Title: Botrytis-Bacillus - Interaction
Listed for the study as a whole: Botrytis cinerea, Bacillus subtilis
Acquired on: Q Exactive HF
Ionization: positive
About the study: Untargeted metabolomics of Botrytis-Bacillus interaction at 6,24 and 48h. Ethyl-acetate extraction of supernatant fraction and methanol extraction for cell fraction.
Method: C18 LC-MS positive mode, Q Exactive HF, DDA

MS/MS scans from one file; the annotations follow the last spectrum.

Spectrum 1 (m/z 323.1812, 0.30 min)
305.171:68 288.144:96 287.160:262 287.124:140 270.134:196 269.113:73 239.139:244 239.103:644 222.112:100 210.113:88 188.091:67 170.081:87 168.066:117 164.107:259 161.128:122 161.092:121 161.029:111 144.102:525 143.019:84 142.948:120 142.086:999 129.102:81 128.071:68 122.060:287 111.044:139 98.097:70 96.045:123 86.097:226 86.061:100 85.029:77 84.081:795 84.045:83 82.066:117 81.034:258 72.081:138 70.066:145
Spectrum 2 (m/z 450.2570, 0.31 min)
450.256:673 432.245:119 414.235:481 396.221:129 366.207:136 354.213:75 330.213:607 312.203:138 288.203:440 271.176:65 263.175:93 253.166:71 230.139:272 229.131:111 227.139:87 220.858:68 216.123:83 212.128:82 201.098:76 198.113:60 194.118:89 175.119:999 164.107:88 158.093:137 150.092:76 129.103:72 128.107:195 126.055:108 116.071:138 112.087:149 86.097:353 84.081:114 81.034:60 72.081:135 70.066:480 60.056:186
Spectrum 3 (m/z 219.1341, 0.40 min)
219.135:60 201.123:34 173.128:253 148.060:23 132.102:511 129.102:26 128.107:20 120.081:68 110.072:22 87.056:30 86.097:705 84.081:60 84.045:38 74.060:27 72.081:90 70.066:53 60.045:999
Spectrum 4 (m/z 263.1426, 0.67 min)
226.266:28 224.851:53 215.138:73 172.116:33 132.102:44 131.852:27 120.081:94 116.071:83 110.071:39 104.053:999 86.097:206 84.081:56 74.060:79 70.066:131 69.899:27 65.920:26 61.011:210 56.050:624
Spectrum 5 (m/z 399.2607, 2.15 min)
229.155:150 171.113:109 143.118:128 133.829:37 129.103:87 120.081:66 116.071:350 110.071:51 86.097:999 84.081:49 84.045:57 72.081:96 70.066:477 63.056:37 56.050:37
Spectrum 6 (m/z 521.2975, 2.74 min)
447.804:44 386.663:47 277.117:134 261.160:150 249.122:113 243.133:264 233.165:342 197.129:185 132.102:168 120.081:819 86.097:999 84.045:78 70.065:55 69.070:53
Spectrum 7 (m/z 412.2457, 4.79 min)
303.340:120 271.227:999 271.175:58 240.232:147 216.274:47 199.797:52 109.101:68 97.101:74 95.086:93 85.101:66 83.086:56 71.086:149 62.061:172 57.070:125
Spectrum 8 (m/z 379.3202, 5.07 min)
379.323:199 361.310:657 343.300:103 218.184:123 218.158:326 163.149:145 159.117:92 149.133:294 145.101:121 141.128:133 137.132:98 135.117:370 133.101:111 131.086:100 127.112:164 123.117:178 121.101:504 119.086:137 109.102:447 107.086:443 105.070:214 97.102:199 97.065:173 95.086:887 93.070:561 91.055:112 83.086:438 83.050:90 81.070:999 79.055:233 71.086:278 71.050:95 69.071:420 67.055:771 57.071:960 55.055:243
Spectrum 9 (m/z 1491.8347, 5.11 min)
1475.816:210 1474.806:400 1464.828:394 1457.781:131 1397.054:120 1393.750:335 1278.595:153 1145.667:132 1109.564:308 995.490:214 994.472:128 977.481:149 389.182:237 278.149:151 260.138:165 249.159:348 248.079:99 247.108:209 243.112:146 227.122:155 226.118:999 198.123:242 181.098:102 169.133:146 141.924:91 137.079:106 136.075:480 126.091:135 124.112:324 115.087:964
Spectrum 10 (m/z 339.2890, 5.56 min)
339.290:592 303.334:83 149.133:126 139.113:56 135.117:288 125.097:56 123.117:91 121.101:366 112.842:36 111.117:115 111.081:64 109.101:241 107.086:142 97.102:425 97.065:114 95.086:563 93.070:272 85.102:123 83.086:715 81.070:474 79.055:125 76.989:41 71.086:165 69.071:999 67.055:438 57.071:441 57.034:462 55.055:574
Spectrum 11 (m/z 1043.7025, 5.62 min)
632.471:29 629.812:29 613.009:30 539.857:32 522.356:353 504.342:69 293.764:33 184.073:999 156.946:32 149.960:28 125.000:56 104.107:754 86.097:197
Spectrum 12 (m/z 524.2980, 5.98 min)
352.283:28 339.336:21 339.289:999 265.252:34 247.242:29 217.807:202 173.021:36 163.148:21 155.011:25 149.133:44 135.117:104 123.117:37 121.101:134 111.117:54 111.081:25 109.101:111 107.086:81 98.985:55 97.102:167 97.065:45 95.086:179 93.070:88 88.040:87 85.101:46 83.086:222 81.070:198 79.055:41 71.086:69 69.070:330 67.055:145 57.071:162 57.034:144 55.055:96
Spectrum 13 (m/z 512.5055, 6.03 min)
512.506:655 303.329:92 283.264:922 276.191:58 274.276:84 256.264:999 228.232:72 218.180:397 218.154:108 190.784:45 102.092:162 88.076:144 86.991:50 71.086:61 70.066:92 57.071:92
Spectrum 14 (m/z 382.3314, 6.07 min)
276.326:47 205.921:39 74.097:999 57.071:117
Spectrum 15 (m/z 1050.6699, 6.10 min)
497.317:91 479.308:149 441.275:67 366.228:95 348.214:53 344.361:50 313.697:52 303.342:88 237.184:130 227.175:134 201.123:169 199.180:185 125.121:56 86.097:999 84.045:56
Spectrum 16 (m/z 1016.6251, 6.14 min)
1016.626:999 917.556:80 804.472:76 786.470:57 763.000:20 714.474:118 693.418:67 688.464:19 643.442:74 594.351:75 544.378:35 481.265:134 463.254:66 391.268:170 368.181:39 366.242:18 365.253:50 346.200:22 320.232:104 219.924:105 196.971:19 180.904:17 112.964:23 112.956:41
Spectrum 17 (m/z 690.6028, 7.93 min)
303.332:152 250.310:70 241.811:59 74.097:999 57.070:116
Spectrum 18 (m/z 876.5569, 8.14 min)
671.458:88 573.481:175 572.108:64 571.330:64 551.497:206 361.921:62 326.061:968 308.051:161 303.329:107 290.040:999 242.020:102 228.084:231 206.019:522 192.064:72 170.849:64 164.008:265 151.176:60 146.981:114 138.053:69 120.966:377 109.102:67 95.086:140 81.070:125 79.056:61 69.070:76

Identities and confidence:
1 (323.1812): Ion formula probably C13H27N2O7+.
Peak assignments: 70.066 = C4H8N+ | 72.081 = C4H10N+ | 81.034 = C5H5O+ | 82.066 = C5H8N+ | 84.045 = C4H6NO+ | 84.081 = C5H10N+ | 85.029 = C4H5O2+ | 86.061 = C4H8NO+ | 86.097 = C5H12N+ | 96.045 = C5H6NO+ | 98.097 = C6H12N+ | 111.044 = C6H7O2+ | 122.060 = C7H8NO+ | 128.071 = C6H10NO2+ | 129.102 = C6H13N2O+ | 142.086 = C7H12NO2+ | 143.019 = C2H7O7+ | 144.102 = C7H14NO2+ | 161.092 = C6H13N2O3+ | 161.128 = C7H17N2O2+ | 164.107 = C10H14NO+ | 168.066 = C8H10NO3+ | 170.081 = C8H12NO3+ | 188.091 = C8H14NO4+ | 210.113 = C11H16NO3+ | 239.103 = C11H15N2O4+ (C2H12O3 lost) | 239.139 = C12H19N2O3+ (CH8O4 lost) | 270.134 = C13H20NO5+ (2 H2O + NH3 lost) | 287.160 = C13H23N2O5+ (2 H2O lost) | 288.144 = C13H22NO6+ (H2O + NH3 lost) | 305.171 = C13H25N2O6+ (H2O lost)
2 (450.2570): Ion C18H36N5O8+, likely [M+H]+ of C18H35N5O8; structure open. Likely class: Carboxylic acids and derivatives.
Peak assignments: 70.066 = C4H8N+ | 72.081 = C4H10N+ | 81.034 = C5H5O+ | 84.081 = C5H10N+ | 86.097 = C5H12N+ | 112.087 = C5H10N3+ | 116.071 = C5H10NO2+ | 126.055 = C6H8NO2+ | 128.107 = C7H14NO+ | 129.103 = C6H13N2O+ | 150.092 = C9H12NO+ | 158.093 = C6H12N3O2+ | 164.107 = C10H14NO+ | 175.119 = C6H15N4O2+ | 194.118 = C11H16NO2+ | 198.113 = C10H16NO3+ | 201.098 = C7H13N4O3+ | 216.123 = C10H18NO4+ | 227.139 = C11H19N2O3+ | 229.131 = C9H17N4O3+ | 230.139 = C11H20NO4+ | 263.175 = C15H23N2O2+ | 271.176 = C12H23N4O3+ | 288.203 = C12H26N5O3+ | 330.213 = C14H28N5O4+ | 414.235 = C18H32N5O6+ (2 H2O lost) | 432.245 = C18H34N5O7+ (H2O lost) | 450.256 = C18H36N5O8+ (precursor)
3 (219.1341): The ion is C9H19N2O4+. Likely class: Carboxylic acids and derivatives.
Peak assignments: 60.045 = C2H6NO+ | 70.066 = C4H8N+ | 72.081 = C4H10N+ | 84.081 = C5H10N+ | 86.097 = C5H12N+ | 120.081 = C8H10N+ (CH9NO4 lost) | 132.102 = C6H14NO2+ (C3H5NO2 lost) | 173.128 = C8H17N2O2+ (CH2O2 lost) | 219.135 = C9H19N2O4+ (precursor)
4 (263.1426): Ion C11H23N2O3S+, likely [M+H]+ of C11H22N2O3S; structure open. Likely class: Carboxylic acids and derivatives.
Peak assignments: 56.050 = C3H6N+ | 61.011 = C2H5S+ | 70.066 = C4H8N+ | 74.060 = C3H8NO+ | 84.081 = C5H10N+ | 86.097 = C5H12N+ | 104.053 = C4H10NS+ | 116.071 = C5H10NO2+ | 120.081 = C8H10N+ | 132.102 = C6H14NO2+
Possible structures for C11H22N2O3S [M+H]+ (probability): methionylisoleucine, CCC(C)C(NC(=O)C(N)CCSC)C(=O)O, p=0.30 | Met-Leu, CSCCC(N)C(=O)NC(CC(C)C)C(=O)O, p=0.17 | not listed, p=0.53
5 (399.2607): Ion C19H35N4O5+, likely [M+H]+ of C19H34N4O5; structure open.
Peak assignments: 70.066 = C4H8N+ | 72.081 = C4H10N+ | 84.045 = C4H6NO+ | 84.081 = C5H10N+ | 86.097 = C5H12N+ | 110.071 = C5H8N3+ | 116.071 = C5H10NO2+ | 120.081 = C8H10N+ | 129.103 = C6H13N2O+ | 143.118 = C7H15N2O+ | 171.113 = C8H15N2O2+ | 229.155 = C11H21N2O3+
Possible structures for C19H34N4O5 [M+H]+ (probability): CCC(C)C(NC(=O)CN)C(=O)NC(C(=O)N1CCCC1C(=O)O)C(C)CC (in silico), p=0.07 | CCC(C)C(NC(=O)CN)C(=O)NC(CC(C)C)C(=O)N1CCCC1C(=O)O (in silico), p=0.06 | not listed, p=0.87
6 (521.2975): Ion C26H41N4O7+, likely [M+H]+ of C26H40N4O7; structure open.
Peak assignments: 69.070 = C5H9+ | 70.065 = C4H8N+ | 84.045 = C4H6NO+ | 86.097 = C5H12N+ | 120.081 = C8H10N+ | 132.102 = C6H14NO2+ | 197.129 = C10H17N2O2+ | 233.165 = C14H21N2O+ | 261.160 = C15H21N2O2+
7 (412.2457): LPE 13:0, C18H38NO7P, [M+H]+; lysophosphatidylethanolamine by its class-specific fragments.
Peak assignments: 57.070 = C4H9+ | 62.061 = C2H8NO+ | 71.086 = C5H11+ | 83.086 = C6H11+ | 85.101 = C6H13+ | 95.086 = C7H11+ | 97.101 = C7H13+ | 109.101 = C8H13+ | 240.232 = C15H30NO+ | 271.227 = C16H31O3+
8 (379.3202): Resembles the [M+H-H2O]+ spectrum of MG 16:1 (m/z 311.2581); the precursor differs by +C5H8. That gives C24H43O3+. Treat the relationship as a lead only.
Peak assignments: 55.055 = C4H7+ | 57.071 = C4H9+ | 67.055 = C5H7+ | 69.071 = C5H9+ | 71.050 = C4H7O+ | 71.086 = C5H11+ | 79.055 = C6H7+ | 81.070 = C6H9+ | 83.050 = C5H7O+ | 83.086 = C6H11+ | 93.070 = C7H9+ | 95.086 = C7H11+ | 97.065 = C6H9O+ | 97.102 = C7H13+ | 105.070 = C8H9+ | 107.086 = C8H11+ | 109.102 = C8H13+ | 119.086 = C9H11+ | 121.101 = C9H13+ | 123.117 = C9H15+ | 127.112 = C8H15O+ | 135.117 = C10H15+ | 137.132 = C10H17+ | 141.128 = C9H17O+ | 149.133 = C11H17+ | 163.149 = C12H19+ | 379.323 = C24H43O3+ (precursor)
9 (1491.8347): Ion C74H115N12O20+, likely [M+H]+ of C74H114N12O20; structure open. Likely class: Peptidomimetics.
Peak assignments: 115.087 = C5H11N2O+ | 124.112 = C8H14N+ | 126.091 = C7H12NO+ | 136.075 = C8H10NO+ | 181.098 = C9H13N2O2+ | 198.123 = C9H16N3O2+ | 226.118 = C10H16N3O3+ | 243.112 = C12H13N5O+• | 247.108 = C13H15N2O3+ | 248.079 = C10H10N5O3+ | 260.138 = C10H14N9+ | 278.149 = C12H18N6O2+• | 1278.595 = C60H84N11O20+ | 1393.750 = C69H105N10O20+ (C5H10N2 lost) | 1464.828 = C73H114N11O20+ (HCN lost) | 1474.806 = C74H112N11O20+ (NH3 lost) | 1475.816 = C74H113N11O20+•
Possible structures for C74H114N12O20 [M+H]+ (probability): Plipastatin B 1, CCCCCCCCCCCCCC(O)CC(=O)NC(CCC(=O)O)C(=O)NC(CCCN)C(=O)NC1Cc2ccc(cc2)OC(=O)C(C(C)CC)NC(=O)C(Cc2ccc(O)cc2)NC(=O)C(CCC(N)=O)NC(=O)C2CCCN2C(=O)C(C(C)C)NC(=O)C(CCC(=O)O)NC(=O)C(C(C)O)NC1=O, p=0.46 | SNA-60-367-8, CCCCCCCCCCCCCCC(O)CC(=O)NC(CCC(=O)O)C(=O)NC(CCCN)C(=O)NC1Cc2ccc(cc2)OC(=O)C(C(C)C)NC(=O)C(Cc2ccc(O)cc2)NC(=O)C(CCC(N)=O)NC(=O)C2CCCN2C(=O)C(C(C)C)NC(=O)C(CCC(=O)O)NC(=O)C(C(C)O)NC1=O, p=0.15 | not listed, p=0.39
10 (339.2890): The ion is C21H39O3+. Likely class: Glycerolipids.
Peak assignments: 55.055 = C4H7+ | 57.034 = C3H5O+ | 57.071 = C4H9+ | 67.055 = C5H7+ | 69.071 = C5H9+ | 71.086 = C5H11+ | 79.055 = C6H7+ | 81.070 = C6H9+ | 83.086 = C6H11+ | 85.102 = C6H13+ | 93.070 = C7H9+ | 95.086 = C7H11+ | 97.065 = C6H9O+ | 97.102 = C7H13+ | 107.086 = C8H11+ | 109.101 = C8H13+ | 111.081 = C7H11O+ | 111.117 = C8H15+ | 121.101 = C9H13+ | 123.117 = C9H15+ | 125.097 = C8H13O+ | 135.117 = C10H15+ | 139.113 = C9H15O+ | 149.133 = C11H17+ | 339.290 = C21H39O3+ (precursor)
11 (1043.7025): The ion is C52H105N2O14P2+.
Peak assignments: 86.097 = C5H12N+ | 104.107 = C5H14NO+ | 125.000 = C2H6O4P+ | 184.073 = C5H15NO4P+
12 (524.2980): The ion is C24H47NO9P+.
Peak assignments: 55.055 = C4H7+ | 57.034 = C3H5O+ | 57.071 = C4H9+ | 67.055 = C5H7+ | 69.070 = C5H9+ | 71.086 = C5H11+ | 79.055 = C6H7+ | 81.070 = C6H9+ | 83.086 = C6H11+ | 85.101 = C6H13+ | 88.040 = C3H6NO2+ | 93.070 = C7H9+ | 95.086 = C7H11+ | 97.065 = C6H9O+ | 97.102 = C7H13+ | 98.985 = H4O4P+ | 107.086 = C8H11+ | 109.101 = C8H13+ | 111.117 = C8H15+ | 121.101 = C9H13+ | 135.117 = C10H15+ | 149.133 = C11H17+ | 339.289 = C21H39O3+
13 (512.5055): The ion is C32H66NO3+.
Peak assignments: 57.071 = C4H9+ | 70.066 = C4H8N+ | 71.086 = C5H11+ | 88.076 = C4H10NO+ | 102.092 = C5H12NO+ | 228.232 = C14H30NO+ | 256.264 = C16H34NO+ | 283.264 = C18H35O2+ | 512.506 = C32H66NO3+ (precursor)
14 (382.3314): The ion is C23H44NO3+. Likely class: Fatty Acyls.
Peak assignments: 57.071 = C4H9+ | 74.097 = C4H12N+
15 (1050.6699): The ion is C53H92N7O14+.
Peak assignments: 84.045 = C4H6NO+ | 86.097 = C5H12N+ | 199.180 = C11H23N2O+ | 227.175 = C12H23N2O2+ | 237.184 = C13H23N3O+• | 366.228 = C20H32NO5+ | 441.275 = C26H37N2O4+
16 (1016.6251): Ion C50H87N7NaO13+, likely [M+Na]+ of C50H87N7O13; structure open.
Peak assignments: 320.232 = C16H31N3NaO2+ | 786.470 = C41H64N5O10+ | 917.556 = C45H78N6NaO12+ (C5H9NO lost) | 1016.626 = C50H87N7NaO13+ (precursor)
Possible structures for C50H87N7O13 [M+Na]+ (probability): CC(C)CCCCCCCC1CC(=O)NC(CCC(=O)O)C(=O)NC(CC(C)C)C(=O)NC(CC(C)C)C(=O)NC(C(C)C)C(=O)NC(CC(=O)O)C(=O)NC(CC(C)C)C(=O)NC(C(C)C)C(=O)O1, p=0.43 | CCC(C)CCCCCCC1CC(=O)NC(CCC(=O)O)C(=O)NC(CC(C)C)C(=O)NC(CC(C)C)C(=O)NC(C(C)C)C(=O)NC(CC(=O)O)C(=O)NC(CC(C)C)C(=O)NC(C(C)C)C(=O)O1, p=0.06 | not listed, p=0.51
17 (690.6028): The ion is C43H80NO5+.
Peak assignments: 57.070 = C4H9+ | 74.097 = C4H12N+
18 (876.5569): Ion C43H84NNaO13P+, likely [M+Na]+ of C43H84NO13P; structure open.
Peak assignments: 69.070 = C5H9+ | 81.070 = C6H9+ | 95.086 = C7H11+ | 109.102 = C8H13+ | 138.053 = C5H9NNaO2+ | 146.981 = C2H5NaO4P+ | 164.008 = C2H8NNaO4P+ | 192.064 = C8H11NNaO3+ | 206.019 = C4H10NNaO5P+ | 242.020 = C7H10NNaO5P+ | 290.040 = C8H14NNaO7P+
Possible structures for C43H84NO13P [M+Na]+ (probability): CCCCCCCCCCCCCCCC(=O)OCC(COP(=O)(O)OCCNCC1(O)OCC(O)C(O)C1O)OC(=O)CCCCCCCCCCCCCCC, p=0.38 | CCCCCCCCCCCCCCCC(=O)OCC(COP(=O)(O)OCCNCC(=O)C(O)C(O)C(O)CO)OC(=O)CCCCCCCCCCCCCCC, p=0.04 | not listed, p=0.58
